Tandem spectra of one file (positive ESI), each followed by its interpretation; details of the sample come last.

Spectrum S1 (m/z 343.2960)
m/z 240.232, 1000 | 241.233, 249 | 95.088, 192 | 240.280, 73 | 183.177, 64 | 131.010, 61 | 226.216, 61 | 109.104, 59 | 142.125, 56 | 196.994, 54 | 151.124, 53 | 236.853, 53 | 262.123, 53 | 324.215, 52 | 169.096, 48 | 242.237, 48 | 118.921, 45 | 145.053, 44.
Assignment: The ion is C19H39N2O3+. tR 5.4 min.

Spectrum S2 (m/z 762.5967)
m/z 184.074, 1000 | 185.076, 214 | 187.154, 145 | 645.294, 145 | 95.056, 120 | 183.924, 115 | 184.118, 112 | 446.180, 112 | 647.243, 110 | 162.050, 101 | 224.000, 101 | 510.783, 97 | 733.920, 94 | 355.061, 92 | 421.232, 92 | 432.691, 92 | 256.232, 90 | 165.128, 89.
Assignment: phosphatidylcholine; PC 34:0; C42H84NO8P; [M+H]+. tR 7.1 min.

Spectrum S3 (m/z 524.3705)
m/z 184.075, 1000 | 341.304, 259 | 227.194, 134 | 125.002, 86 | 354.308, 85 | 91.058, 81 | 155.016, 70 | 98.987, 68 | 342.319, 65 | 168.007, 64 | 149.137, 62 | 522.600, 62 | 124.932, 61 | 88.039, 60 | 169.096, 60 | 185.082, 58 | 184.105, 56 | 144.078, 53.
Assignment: The ion is C26H55NO7P+. Likely class: Glycerophospholipids. tR 7.3 min.

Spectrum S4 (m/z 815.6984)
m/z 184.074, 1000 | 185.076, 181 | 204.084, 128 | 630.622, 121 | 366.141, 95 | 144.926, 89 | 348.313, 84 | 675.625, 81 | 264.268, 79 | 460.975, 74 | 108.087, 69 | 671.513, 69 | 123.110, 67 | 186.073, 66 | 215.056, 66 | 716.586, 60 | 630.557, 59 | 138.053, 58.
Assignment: SM 42:1;O2, C47H95N2O6P, [M+H]+; sphingomyelin by its class-specific fragments. tR 7.6 min.

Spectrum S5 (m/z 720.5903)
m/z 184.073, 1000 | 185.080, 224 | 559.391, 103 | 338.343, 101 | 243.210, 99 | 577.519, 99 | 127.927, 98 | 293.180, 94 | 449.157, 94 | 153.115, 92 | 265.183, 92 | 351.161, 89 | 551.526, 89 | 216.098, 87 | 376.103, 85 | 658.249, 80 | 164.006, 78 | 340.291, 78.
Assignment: ether phosphatidylcholine; PC O-32:0; C40H82NO7P; [M+H]+. tR 7.8 min.

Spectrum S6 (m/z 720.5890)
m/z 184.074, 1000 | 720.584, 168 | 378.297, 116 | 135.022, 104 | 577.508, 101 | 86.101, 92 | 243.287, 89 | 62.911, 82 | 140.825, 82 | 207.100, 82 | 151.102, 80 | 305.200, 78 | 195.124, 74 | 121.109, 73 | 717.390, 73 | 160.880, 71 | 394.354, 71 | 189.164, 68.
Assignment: [M+H]+ of PC O-32:0, C40H82NO7P (rule-based lipid annotation). tR 8.5 min.

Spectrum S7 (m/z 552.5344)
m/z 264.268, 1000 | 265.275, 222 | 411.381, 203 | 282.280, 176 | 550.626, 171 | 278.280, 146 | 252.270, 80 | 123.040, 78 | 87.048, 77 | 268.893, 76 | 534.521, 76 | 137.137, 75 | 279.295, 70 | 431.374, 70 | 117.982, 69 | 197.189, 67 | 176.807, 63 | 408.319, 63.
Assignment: Lipid: Cer 18:1;O2/17:0 (C35H69NO3, [M+H]+). Double-bond positions are not determined. tR 9.5 min.

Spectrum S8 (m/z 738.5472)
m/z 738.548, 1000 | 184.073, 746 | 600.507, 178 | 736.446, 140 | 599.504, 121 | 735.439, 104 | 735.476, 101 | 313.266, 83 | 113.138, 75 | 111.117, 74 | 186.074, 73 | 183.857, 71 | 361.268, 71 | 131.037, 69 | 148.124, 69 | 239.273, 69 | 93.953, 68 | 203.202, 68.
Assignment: Lipid: PC O-34:5 (C42H76NO7P, [M+H]+). tR 10.6 min.

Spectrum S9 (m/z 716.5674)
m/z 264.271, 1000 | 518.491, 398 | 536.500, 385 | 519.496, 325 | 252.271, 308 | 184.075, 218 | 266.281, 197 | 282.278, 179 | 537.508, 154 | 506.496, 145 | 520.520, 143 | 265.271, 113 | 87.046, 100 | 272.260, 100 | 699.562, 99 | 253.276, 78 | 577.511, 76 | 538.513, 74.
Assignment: Ion C40H78NO9+, likely [M+H]+ of C40H77NO9; structure open. tR 10.6 min.

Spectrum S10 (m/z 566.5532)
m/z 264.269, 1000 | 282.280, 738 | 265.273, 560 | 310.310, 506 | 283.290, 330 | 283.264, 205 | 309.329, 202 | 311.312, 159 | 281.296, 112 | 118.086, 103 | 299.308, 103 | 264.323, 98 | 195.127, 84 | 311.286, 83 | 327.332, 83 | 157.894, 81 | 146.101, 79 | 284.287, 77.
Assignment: Cer 18:1;O2/18:0, C36H71NO3, [M+H]+; ceramide by its class-specific fragments. tR 11.0 min.

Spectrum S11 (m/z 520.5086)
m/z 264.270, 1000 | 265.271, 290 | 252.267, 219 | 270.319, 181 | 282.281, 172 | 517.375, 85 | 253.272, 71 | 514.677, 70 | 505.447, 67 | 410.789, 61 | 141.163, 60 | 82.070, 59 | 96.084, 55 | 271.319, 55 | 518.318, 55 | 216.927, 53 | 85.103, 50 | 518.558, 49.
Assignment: Cer 18:1;O2/16:0, C34H67NO3, [M+H-H2O]+; ceramide by its class-specific fragments. tR 12.5 min.

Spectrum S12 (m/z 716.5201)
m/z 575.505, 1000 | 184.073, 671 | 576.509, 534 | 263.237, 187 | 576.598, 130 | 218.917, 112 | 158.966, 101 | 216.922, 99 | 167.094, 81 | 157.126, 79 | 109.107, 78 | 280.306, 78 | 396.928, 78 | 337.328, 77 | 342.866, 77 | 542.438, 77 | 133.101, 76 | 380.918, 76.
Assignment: The ion is C39H75NO8P+. Likely class: Glycerophospholipids. tR 13.2 min.

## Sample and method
Organism listed for the study: Homo sapiens
Acquired on: maXis
Preparation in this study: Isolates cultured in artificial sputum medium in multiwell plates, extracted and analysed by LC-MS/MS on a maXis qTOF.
Material: culture
Medium: artificial sputum medium
Dataset: CF Strains ASM Media
